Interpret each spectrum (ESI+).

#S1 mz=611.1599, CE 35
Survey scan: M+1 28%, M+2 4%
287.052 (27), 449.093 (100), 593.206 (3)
Ion formula C27H31O16+; adduct and structure open. Estimated probability 0.99. Elutes at 35.9 min.
Possible structures for C27H30O16 [M+H]+ (probability): Cyanidin-3,5-di-O-glucoside, [O-]c1cc(-c2[o+]c3cc(O)cc(OC4OC(CO)C(O)C(O)C4O)c3cc2OC2OC(CO)C(O)C(O)C2O)ccc1O: 0.26 | Cyanidin-3-O-sophoroside, [O-]c1cc(-c2[o+]c3cc(O)cc(O)c3cc2OC2OC(CO)C(O)C(O)C2OC2OC(CO)C(O)C(O)C2O)ccc1O: 0.03 | other: 0.71

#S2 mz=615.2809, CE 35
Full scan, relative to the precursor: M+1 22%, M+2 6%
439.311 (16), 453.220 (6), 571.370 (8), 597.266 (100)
Formula only (level 4): C37H40ClFN2O3, [M+H]+. Elutes at 44.3 min.

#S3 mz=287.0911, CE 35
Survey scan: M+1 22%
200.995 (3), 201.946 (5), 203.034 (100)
Ion formula C16H15O5+; adduct and structure open. Estimated probability 0.95. Elutes at 81.4 min.
Possible structures for C16H14O5 [M+H]+ (probability): Oxypeucedanin, CC1(C)OC1COc1c2ccoc2cc2oc(=O)ccc12: 0.29 | Pabulenol, C=C(C)C(O)COc1c2ccoc2cc2oc(=O)ccc12: 0.05 | other: 0.66

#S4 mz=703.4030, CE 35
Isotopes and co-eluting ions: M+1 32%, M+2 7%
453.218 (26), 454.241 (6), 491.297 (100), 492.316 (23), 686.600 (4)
Main product ions: 492.316 C31H40F2N3+, 491.297 C30H37F2N4+, 453.218 C27H26FN6+. Ion C42H49F2N8+; neutral C42H48F2N8, RDBE 22; structure open. Elutes at 94.8 min.

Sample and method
Listed for the study as a whole: Petroselinum crispum, blank sample
Acquired on: LTQ-FT (Thermo Fisher Scientific)
This injection: tissue: shoot; cultivar: Paramount; organism: Petroselinum crispum; treatment: greenhouse grown, 15N labeled
Data set: LC-MS analysis of parsley
